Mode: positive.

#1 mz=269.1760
{93.0697, 6} [C7H9+]
{95.0856, 7} [C7H11+]
{107.0871, 7} [C8H11+]
{109.1022, 9} [C8H13+]
{123.0819, 9} [C8H11O+]
{145.1060, 7}
{161.1307, 7}
{173.1345, 11} [C13H17+ loss of C2H8O4]
{175.1104, 6}
{179.1097, 12}
{187.1523, 8}
{189.1257, 7}
{191.1448, 8} [C13H19O+ loss of C2H6O3]
{193.1229, 11} [C12H17O2+ loss of C3H8O2]
{205.1583, 11}
{233.1544, 24} [C15H21O2+ loss of 2 H2O]
{251.1657, 20} [C15H23O3+ loss of H2O]
{269.1770, 100} [precursor]
ID: Ion formula C15H25O4+; adduct and structure open. Estimated probability 1.00. Eluted at 150 s.

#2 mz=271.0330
{92.0506, 11} [C6H6N+]
{108.0453, 14} [C6H6NO+]
{116.0283, 4} [C3H6N3S+]
{156.0124, 100} [C6H6NO2S+]
{157.0150, 10}
{158.0094, 3} [C6H8NS2+]
{271.0333, 50} [precursor]
ID: Putatively sulfamethizole (C9H10N4O2S2, [M+H]+): Cc1nnc(NS(=O)(=O)c2ccc(N)cc2)s1. Belongs to Benzenoids > Benzene and substituted derivatives. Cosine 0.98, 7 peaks. Eluted at 153 s.

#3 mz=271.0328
{92.0503, 15} [C6H6N+]
{108.0451, 16} [C6H6NO+]
{116.0293, 5}
{156.0119, 100} [C6H6NO2S+]
{157.0160, 7}
{271.0326, 48} [precursor]
ID: [M+H]+ of sulfamethizole (C9H10N4O2S2); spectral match. Cc1nnc(NS(=O)(=O)c2ccc(N)cc2)s1 Regioisomers cannot be ruled out by MS2. (Benzenoids > Benzene and substituted derivatives). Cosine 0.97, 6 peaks. Eluted at 153 s.

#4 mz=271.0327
{92.0498, 12} [C6H6N+]
{108.0454, 14} [C6H6NO+]
{116.0282, 3} [C3H6N3S+]
{156.0124, 100} [C6H6NO2S+]
{157.0154, 7}
{271.0325, 47} [precursor]
ID: Neutral formula C9H10N4O2S2 ([M+H]+); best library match sulfamethizole, SMILES Cc1nnc(NS(=O)(=O)c2ccc(N)cc2)s1. Belongs to Benzenoids > Benzene and substituted derivatives. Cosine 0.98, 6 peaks. Eluted at 154 s.

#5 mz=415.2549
{87.0439, 5} [C4H7O2+]
{89.0604, 89} [C4H9O2+]
{90.0644, 3}
{103.0393, 3}
{131.0697, 3}
{133.0867, 100}
{134.0901, 9}
{175.0989, 2}
{177.1131, 54} [C8H17O4+]
{178.1189, 5}
{221.1388, 12} [C10H21O5+]
{265.1635, 5}
{283.1794, 4}
{309.1908, 3} [C14H29O7+]
{327.2043, 6} [C14H31O8+ loss of C4H8O2]
{371.2262, 8}
{399.1895, 3}
{415.2547, 94} [precursor]
ID: Level 2: Nonaethylene glycol | C18H38O10 | [M+H]+ | OCCOCCOCCOCCOCCOCCOCCOCCOCCO. Eluted at 158 s.

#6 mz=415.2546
{87.0446, 4} [C4H7O2+]
{89.0603, 87} [C4H9O2+]
{90.0637, 3}
{131.0698, 3}
{133.0866, 100}
{134.0901, 6}
{177.1129, 51} [C8H17O4+]
{178.1169, 3}
{221.1394, 12} [C10H21O5+]
{265.1663, 5} [C12H25O6+]
{283.1754, 3} [C12H27O7+]
{309.1909, 3} [C14H29O7+]
{327.2014, 6} [C14H31O8+ loss of C4H8O2]
{371.2279, 9} [C16H35O9+ loss of C2H4O]
{415.2540, 99} [precursor]
ID: Nonaethylene glycol, C18H38O10, [M+H]+, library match (level 2). SMILES OCCOCCOCCOCCOCCOCCOCCOCCOCCO. Compound class: Organic oxygen compounds / Organooxygen compounds. Eluted at 159 s.

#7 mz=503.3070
{87.0448, 5} [C4H7O2+]
{89.0603, 73} [C4H9O2+]
{103.0392, 8}
{131.0705, 5} [C6H11O3+]
{133.0869, 100}
{134.0899, 8}
{175.0975, 4} [C8H15O4+]
{177.1132, 58} [C8H17O4+]
{178.1165, 4}
{221.1390, 17} [C10H21O5+]
{265.1649, 10} [C12H25O6+]
{283.1761, 4} [C12H27O7+]
{309.1915, 5}
{327.2015, 4} [C14H31O8+]
{415.2555, 5}
{459.2785, 6}
{487.2383, 8}
{503.3068, 95} [precursor]
ID: Putatively undecaethylene glycol (C22H46O12, [M+H]+): OCCOCCOCCOCCOCCOCCOCCOCCOCCOCCOCCO. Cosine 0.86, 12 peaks. Eluted at 169 s.

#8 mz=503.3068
{87.0446, 6} [C4H7O2+]
{89.0603, 71} [C4H9O2+]
{90.0636, 4}
{131.0715, 5} [C6H11O3+]
{133.0867, 99}
{134.0896, 7}
{175.0979, 4} [C8H15O4+]
{177.1131, 61} [C8H17O4+]
{178.1165, 6}
{221.1393, 19} [C10H21O5+]
{265.1651, 9} [C12H25O6+]
{283.1755, 4} [C12H27O7+]
{309.1916, 7}
{353.2181, 4}
{371.2289, 3}
{415.2534, 5}
{459.2814, 7} [C20H43O11+ loss of C2H4O]
{503.3067, 100} [precursor]
ID: Putatively undecaethylene glycol (C22H46O12, [M+H]+): OCCOCCOCCOCCOCCOCCOCCOCCOCCOCCOCCO. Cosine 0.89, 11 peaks. Eluted at 170 s.

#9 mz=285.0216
{86.0999, 2}
{92.0502, 18} [C6H6N+]
{108.0448, 14} [C6H6NO+]
{110.0588, 2}
{130.0204, 4}
{156.0122, 100} [C6H6NO2S+]
{157.0171, 11}
{158.0164, 3}
{252.9179, 2}
{285.0215, 44} [precursor]
ID: [M+H]+, C10H9ClN4O2S, Nc1ccc(S(=O)(=O)Nc2ccc(Cl)nn2)cc1, Sulfachloropyridazine [level 2] The isomer Sulfaclozine (Nc1ccc(S(=O)(=O)Nc2cncc(Cl)n2)cc1) fits about as well. Belongs to Benzenoids > Benzene and substituted derivatives. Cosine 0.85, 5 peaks. Eluted at 170 s.

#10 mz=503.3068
{87.0451, 5} [C4H7O2+]
{89.0603, 65} [C4H9O2+]
{90.0638, 3}
{131.0709, 4} [C6H11O3+]
{133.0866, 93}
{134.0905, 7}
{175.0970, 4} [C8H15O4+]
{177.1131, 54} [C8H17O4+]
{178.1166, 6}
{221.1388, 18} [C10H21O5+]
{265.1649, 9} [C12H25O6+]
{283.1745, 4}
{309.1917, 7}
{353.2168, 4}
{371.2262, 3}
{415.2548, 5}
{459.2800, 6}
{503.3069, 100} [precursor]
ID: Neutral formula C22H46O12 ([M+H]+); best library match undecaethylene glycol, SMILES OCCOCCOCCOCCOCCOCCOCCOCCOCCOCCOCCO. Class: Organic oxygen compounds > Organooxygen compounds. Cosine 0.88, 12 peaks. Eluted at 171 s.

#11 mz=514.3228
{89.0586, 5}
{102.0683, 5}
{125.0970, 6} [C8H13O+]
{133.0868, 11}
{177.1123, 5} [C8H17O4+]
{188.1028, 3}
{215.1291, 100} [C11H19O4+]
{216.1326, 4}
{259.1545, 15} [C13H23O5+]
{303.1833, 10}
{323.8462, 4}
{347.1998, 4}
{391.2325, 4}
{479.2864, 27} [C23H43O10+ loss of H2O + NH3]
{480.2856, 7} [C22H42NO10+ loss of CH6O]
{497.2958, 31} [C23H45O11+ loss of NH3]
{498.2895, 6}
{514.3224, 38} [precursor]
ID: Ion C23H48NO11+, likely [M+NH4]+ of C23H44O11; structure open. Estimated probability 0.91. Eluted at 228 s.
Structure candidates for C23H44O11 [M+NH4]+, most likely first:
O=C(O)CCCCCCCC(=O)OCCOCCOCCOCCOCCOCCOCCO (in silico), p=0.20
something else, p=0.80

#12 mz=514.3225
{89.0605, 32} [C4H9O2+]
{102.0684, 14}
{125.0957, 12} [C8H13O+]
{133.0865, 12}
{134.0890, 5}
{166.0924, 8}
{177.1122, 16} [C8H17O4+]
{188.1058, 7}
{197.1190, 7} [C11H17O3+]
{215.1284, 100} [C11H19O4+]
{216.1344, 10}
{259.1534, 6}
{303.1850, 12}
{479.2821, 18}
{480.2917, 7}
{497.2933, 18}
{498.2966, 6}
{514.3224, 19} [precursor]
ID: Ion C23H48NO11+, likely [M+NH4]+ of C23H44O11; structure open. Estimated probability 0.91. Eluted at 230 s.
Structure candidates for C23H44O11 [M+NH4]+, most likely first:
O=C(O)CCCCCCCC(=O)OCCOCCOCCOCCOCCOCCOCCO (in silico), p=0.20
something else, p=0.80

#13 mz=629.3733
{89.0613, 6}
{125.0987, 9}
{133.0883, 9}
{177.1138, 5} [C8H17O4+]
{197.1178, 4}
{215.1278, 100} [C11H19O4+]
{216.1355, 8}
{221.1367, 4}
{259.1498, 11} [C20H19+]
{291.1765, 4}
{303.1823, 14} [C15H27O6+]
{304.1856, 5}
{347.2122, 8}
{359.1459, 3}
{391.2369, 5} [C19H35O8+]
{611.3641, 19} [C29H55O13+ loss of H2O]
{612.3553, 7}
{629.3702, 9} [precursor]
ID: Ion C29H57O14+, likely [M+H]+ of C29H56O14; structure open. Estimated probability 0.95. Eluted at 237 s.
Structure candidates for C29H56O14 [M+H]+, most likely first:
O=C(O)CCCCCCCC(=O)OCCOCCOCCOCCOCCOCCOCCOCCOCCOCCO (in silico), p=0.20
something else, p=0.80

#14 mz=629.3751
{89.0610, 27} [C4H9O2+]
{125.0970, 7} [C8H13O+]
{133.0868, 15}
{177.1143, 12}
{197.1189, 8} [C11H17O3+]
{215.1279, 100} [C11H19O4+]
{216.1314, 6}
{221.1402, 9} [C10H21O5+]
{241.1476, 11}
{259.1556, 18} [C13H23O5+]
{261.1326, 6}
{303.1821, 14} [C15H27O6+]
{309.1896, 8}
{347.2098, 10} [C17H31O7+]
{435.2623, 10} [C21H39O9+]
{611.3618, 30}
{612.3671, 9}
{629.3777, 17} [precursor]
ID: Ion C29H57O14+, likely [M+H]+ of C29H56O14; structure open. Estimated probability 0.94. Eluted at 238 s.
Structure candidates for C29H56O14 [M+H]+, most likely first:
O=C(O)CCCCCCCC(=O)OCCOCCOCCOCCOCCOCCOCCOCCOCCOCCO (in silico), p=0.20
something else, p=0.80

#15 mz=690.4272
{89.0592, 9} [C4H9O2+]
{133.0858, 13}
{197.1199, 8}
{215.1289, 100} [C11H19O4+]
{216.1310, 9}
{241.1514, 4}
{259.1552, 24} [C13H23O5+]
{303.1815, 11} [C15H27O6+]
{304.1840, 5}
{347.2105, 5}
{391.2439, 4}
{417.2456, 4}
{505.3013, 4}
{625.3055, 4}
{655.3929, 6} [C31H59O14+ loss of H2O + NH3]
{673.3588, 4}
{673.4089, 9}
{690.4279, 77} [precursor]
ID: Ion C31H64NO15+, likely [M+NH4]+ of C31H60O15; structure open. Estimated probability 0.90. Eluted at 238 s.
Structure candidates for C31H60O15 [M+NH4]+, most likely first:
O=C(O)CCCCCCCC(=O)OCCOCCOCCOCCOCCOCCOCCOCCOCCOCCOCCO (in silico), p=0.19
something else, p=0.81

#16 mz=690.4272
{89.0610, 6} [C4H9O2+]
{133.0867, 5}
{177.1104, 8}
{215.1296, 82} [C11H19O4+]
{216.1342, 16}
{259.1536, 14}
{260.1571, 3}
{285.1752, 3}
{303.1815, 8} [C15H27O6+]
{304.1829, 3}
{347.2094, 10} [C17H31O7+]
{567.3293, 3}
{655.4004, 5}
{673.3972, 16}
{674.4025, 8}
{675.4123, 4}
{687.3271, 3}
{690.4268, 100}
ID: Ion C31H64NO15+, likely [M+NH4]+ of C31H60O15; structure open. Estimated probability 0.93. Eluted at 238 s.
Structure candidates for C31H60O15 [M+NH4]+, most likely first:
O=C(O)CCCCCCCC(=O)OCCOCCOCCOCCOCCOCCOCCOCCOCCOCCOCCO (in silico), p=0.19
something else, p=0.81

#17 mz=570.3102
{161.1339, 11} [C12H17+]
{255.2108, 33} [C19H27+]
{256.2112, 7}
{353.1785, 9} [C19H29O4S+]
{365.2810, 6}
{394.3089, 20} [C24H42O4+•]
{395.3141, 4}
{412.3223, 46} [C27H42NO2+]
{413.3241, 13}
{430.3340, 7} [C27H44NO3+]
{454.3381, 7} [C26H48NO3S+]
{463.2600, 12}
{464.2560, 7}
{472.3410, 14}
{510.2895, 37} [C27H44NO6S+ loss of C2H4O2]
{511.3045, 9}
{552.2971, 7}
{570.3094, 100} [precursor]
ID: Ion C29H48NO8S+, likely [M+H]+ of C29H47NO8S; structure open. Class: Steroids and steroid derivatives. Estimated probability 0.91. Eluted at 238 s.

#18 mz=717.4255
{89.0597, 9} [C4H9O2+]
{133.0885, 15}
{171.1022, 8} [C9H15O3+]
{197.1190, 8} [C11H17O3+]
{215.1293, 100} [C11H19O4+]
{216.1293, 7}
{217.1309, 8}
{241.1387, 10}
{259.1553, 12} [C13H23O5+]
{303.1790, 15}
{309.1942, 7} [C14H29O7+]
{347.2042, 14} [C24H27O2+]
{435.2563, 9}
{537.5098, 8}
{655.3904, 10} [C31H59O14+ loss of C2H6O2]
{699.4179, 25} [C33H63O15+ loss of H2O]
{700.4158, 8}
{717.4196, 16}
ID: Ion C33H65O16+, likely [M+H]+ of C33H64O16; structure open. Estimated probability 0.93. Eluted at 241 s.
Structure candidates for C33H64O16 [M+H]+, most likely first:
O=C(O)CCCCCCCC(=O)OCCOCCOCCOCCOCCOCCOCCOCCOCCOCCOCCOCCO (in silico), p=0.21
something else, p=0.79

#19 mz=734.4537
{81.0349, 3} [C5H5O+]
{89.0599, 14} [C4H9O2+]
{125.0971, 4} [C8H13O+]
{133.0871, 5}
{177.1122, 7} [C8H17O4+]
{197.1192, 4} [C11H17O3+]
{215.1301, 67} [C11H19O4+]
{216.1313, 8}
{221.1350, 3} [C17H17+]
{259.1546, 7} [C13H23O5+]
{303.1828, 12} [C15H27O6+]
{347.2046, 7} [C24H27O2+]
{371.2384, 3} [C27H31O+]
{699.4254, 4}
{700.4178, 5} [C32H62NO15+ loss of CH6O]
{717.4285, 8} [C33H65O16+ loss of NH3]
{718.4332, 5}
{734.4524, 100} [precursor]
ID: Ion C33H68NO16+, likely [M+NH4]+ of C33H64O16; structure open. Estimated probability 0.90. Eluted at 242 s.
Structure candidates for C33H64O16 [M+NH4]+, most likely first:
O=C(O)CCCCCCCC(=O)OCCOCCOCCOCCOCCOCCOCCOCCOCCOCCOCCOCCO (in silico), p=0.19
something else, p=0.81

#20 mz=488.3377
{121.1008, 2} [C9H13+]
{161.0995, 3}
{161.1320, 5}
{165.0934, 3}
{253.1928, 4}
{271.2063, 16} [C19H27O+]
{272.2070, 6}
{381.2808, 14} [C26H37O2+]
{410.3062, 14} [C27H40NO2+ loss of C2H6O3]
{411.3099, 6}
{412.3128, 2}
{428.3175, 41} [C27H42NO3+ loss of C2H4O2]
{429.3206, 8}
{430.3273, 5}
{441.3025, 4} [C28H41O4+ loss of CH5NO]
{470.3269, 6} [C29H44NO4+ loss of H2O]
{472.3365, 3}
{488.3371, 100} [precursor]
ID: Ion C29H46NO5+, likely [M+H]+ of C29H45NO5; structure open. Estimated probability 0.94. Eluted at 267 s.

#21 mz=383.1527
{243.1025, 8} [C12H18ClNO2+•]
{252.0570, 5}
{258.1314, 7}
{259.1376, 22} [C19H17N+•]
{266.0663, 6}
{267.0788, 13}
{268.0867, 7}
{280.0909, 6} [C18H15ClN+]
{281.1009, 14}
{283.0635, 5} [C16H12ClN2O+]
{283.1011, 9} [C17H16ClN2+]
{294.1031, 6}
{322.0890, 5} [C19H15ClN2O+•]
{337.1130, 49} [C20H18ClN2O+ loss of C2H6O]
{338.1167, 7}
{339.1087, 17}
{340.1631, 5}
{383.1523, 100} [precursor]
ID: Ion C22H24ClN2O2+, likely [M+H]+ of C22H23ClN2O2; structure open. Class: Benzazepines. Estimated probability 0.92. Eluted at 267 s.

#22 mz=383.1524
{109.0613, 5}
{232.1134, 7} [C17H14N+]
{246.1266, 4}
{247.1321, 5}
{258.1243, 7}
{259.1299, 12}
{260.1363, 5}
{267.0831, 26} [C17H14ClN+•]
{279.0756, 12}
{280.0853, 11}
{281.0970, 16} [C18H16ClN+•]
{282.1008, 6}
{294.1051, 9} [C19H17ClN+ loss of C3H7NO2]
{337.1098, 48} [C20H18ClN2O+ loss of C2H6O]
{338.1203, 6} [C20H19ClN2O+•]
{339.1081, 7}
{339.1666, 5}
{383.1535, 100} [precursor]
ID: Ion C22H24ClN2O2+, likely [M+H]+ of C22H23ClN2O2; structure open. Class: Benzazepines. Estimated probability 1.00. Eluted at 268 s.
Structure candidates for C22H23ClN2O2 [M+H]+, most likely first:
CCOC(=O)N1CC=C(C2c3ccc(Cl)cc3CCc3cccnc32)CC1, p=0.10
something else, p=0.90

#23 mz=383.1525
{170.1347, 3}
{228.0568, 4}
{231.1054, 3} [C17H13N+•]
{246.1311, 4}
{247.1374, 4} [C18H17N+•]
{259.1380, 8} [C19H17N+•]
{266.0796, 4}
{267.0813, 13} [C17H14ClN+•]
{268.0851, 4}
{279.0770, 4}
{280.0887, 10} [C18H15ClN+]
{281.0912, 6}
{282.1081, 3}
{337.1116, 30} [C20H18ClN2O+ loss of C2H6O]
{339.1068, 8}
{347.2016, 3}
{381.1933, 4}
{383.1542, 100} [precursor]
ID: Ion C22H24ClN2O2+, likely [M+H]+ of C22H23ClN2O2; structure open. Class: Benzazepines. Estimated probability 1.00. Eluted at 274 s.
Structure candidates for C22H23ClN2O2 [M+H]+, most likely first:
CCOC(=O)N1CC=C(C2c3ccc(Cl)cc3CCc3cccnc32)CC1, p=0.13
CCOC(=O)N1CCC(=C2c3cc(Cl)ccc3CCc3cccnc32)CC1, p=0.05
CCOC(=O)N1CCC(=C2c3ncccc3CCc3cccc(Cl)c32)CC1, p=0.05
something else, p=0.77

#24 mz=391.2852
{145.1040, 6}
{147.1177, 9} [C11H15+]
{161.1338, 10} [C12H17+]
{187.1487, 6} [C14H19+]
{201.1665, 6}
{213.1652, 7} [C16H21+]
{215.1815, 13} [C16H23+]
{309.2592, 19} [C23H33+ loss of CH6O4]
{327.2710, 38} [C23H35O+ loss of CH2O2 + H2O]
{328.2737, 10}
{337.2537, 24} [C24H33O+ loss of 3 H2O]
{338.2632, 8}
{355.2634, 76} [C24H35O2+ loss of 2 H2O]
{356.2710, 17} [C24H36O2+•]
{373.2740, 100} [C24H37O3+ loss of H2O]
{374.2769, 19}
{389.2417, 19}
{391.2833, 28} [precursor]
ID: [M+H]+ of C24H38O4. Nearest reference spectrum 12-Ketolithocholic acid, CC(CCC(=O)O)C1CCC2C3CCC4CC(O)CCC4(C)C3CC(=O)C12C; the fit is partial, so an isomer is as likely. Compound class: Lipids and lipid-like molecules > Steroids and steroid derivatives. Eluted at 293 s.

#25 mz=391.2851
{133.1034, 8}
{145.1009, 8}
{147.1181, 7} [C11H15+]
{161.1334, 11} [C12H17+]
{199.1486, 13} [C15H19+]
{201.1638, 9} [C15H21+]
{215.1796, 13} [C16H23+]
{309.2595, 24} [C23H33+ loss of CH6O4]
{319.2390, 7}
{327.2694, 51} [C23H35O+ loss of CH2O2 + H2O]
{328.2737, 8}
{337.2554, 24} [C24H33O+ loss of 3 H2O]
{355.2633, 82} [C24H35O2+ loss of 2 H2O]
{356.2665, 16}
{373.2741, 100} [C24H37O3+ loss of H2O]
{374.2795, 24}
{389.2430, 18}
{391.2838, 28} [precursor]
ID: C24H38O4, [M+H]+: 12-Ketolithocholic acid or an isomer (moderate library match). C1CC2CC(O)CCC2(C)C2CC(=O)C3(C)C(C(C)CCC(=O)O)CCC3C12. Belongs to Steroids and steroid derivatives. Eluted at 294 s.

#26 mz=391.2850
{145.1019, 18} [C11H13+]
{147.1174, 6}
{149.1338, 7} [C11H17+]
{159.1172, 6}
{161.1325, 6} [C12H17+]
{199.1496, 10} [C15H19+]
{201.1649, 8} [C15H21+]
{213.1642, 7} [C16H21+]
{215.1797, 11} [C16H23+]
{309.2589, 70} [C23H33+ loss of CH6O4]
{310.2615, 11}
{319.2437, 5} [C24H31+ loss of H8O4]
{337.2531, 22} [C24H33O+ loss of 3 H2O]
{355.2641, 96} [C24H35O2+ loss of 2 H2O]
{356.2677, 21}
{373.2742, 100} [C24H37O3+ loss of H2O]
{374.2771, 25}
{391.2850, 22} [precursor]
ID: Level 2: 12-Ketolithocholic acid | C24H38O4 | [M+H]+ | C1CC2C(CC(=O)C3(C)C(C(C)CCC(=O)O)CCC23)C2(C)CCC(O)CC12. Belongs to Steroids and steroid derivatives. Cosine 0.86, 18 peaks. Eluted at 304 s.

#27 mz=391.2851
{145.1021, 21} [C11H13+]
{149.1339, 7} [C11H17+]
{159.1176, 6}
{199.1490, 7} [C15H19+]
{201.1658, 7} [C15H21+]
{213.1653, 6} [C16H21+]
{215.1802, 11} [C16H23+]
{227.1806, 6} [C17H23+]
{245.1551, 6} [C16H21O2+]
{309.2585, 67} [C23H33+ loss of CH6O4]
{310.2626, 15}
{319.2434, 6} [C24H31+ loss of H8O4]
{337.2532, 23} [C24H33O+ loss of 3 H2O]
{355.2639, 97} [C24H35O2+ loss of 2 H2O]
{356.2667, 21}
{373.2748, 100} [C24H37O3+ loss of H2O]
{374.2784, 21}
{391.2845, 25} [precursor]
ID: Level 2: 12-Ketolithocholic acid | C24H38O4 | [M+H]+ | CC(CCC(=O)O)C1CCC2C3CCC4CC(O)CCC4(C)C3CC(=O)C12C. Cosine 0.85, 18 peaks. Eluted at 305 s.

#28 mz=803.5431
{171.1378, 4} [C10H19O2+]
{356.2674, 2}
{391.2840, 3}
{392.2869, 4}
{413.2673, 100} [C24H38NaO4+]
{414.2710, 26}
{415.2763, 3}
{803.5408, 10} [precursor]
ID: Ion formula C48H76NaO8+; adduct and structure open. Class: Steroids and steroid derivatives. Estimated probability 1.00. Eluted at 305 s.

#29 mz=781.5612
{89.0601, 4}
{145.1029, 5} [C11H13+]
{171.1385, 39} [C10H19O2+]
{172.1428, 6}
{213.1650, 4} [C16H21+]
{309.2584, 40} [C23H33+]
{310.2619, 8}
{337.2538, 13} [C24H33O+]
{338.2592, 3}
{355.2643, 48} [C24H35O2+]
{356.2650, 13}
{373.2737, 54} [C24H37O3+]
{374.2763, 15}
{391.2848, 100} [C24H39O4+]
{392.2878, 25}
{393.2907, 3}
{778.5137, 21}
{779.5213, 11}
ID: Ion formula C48H77O8+; adduct and structure open. Estimated probability 1.00. Eluted at 305 s.

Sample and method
Organism: Homo sapiens
Mass spectrometer: maXis
Study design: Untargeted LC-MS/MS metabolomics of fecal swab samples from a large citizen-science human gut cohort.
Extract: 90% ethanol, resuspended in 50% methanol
Clinical group: healthy
Material: feces
Dataset: AmericanGut3K dataset
Tags: Fecal
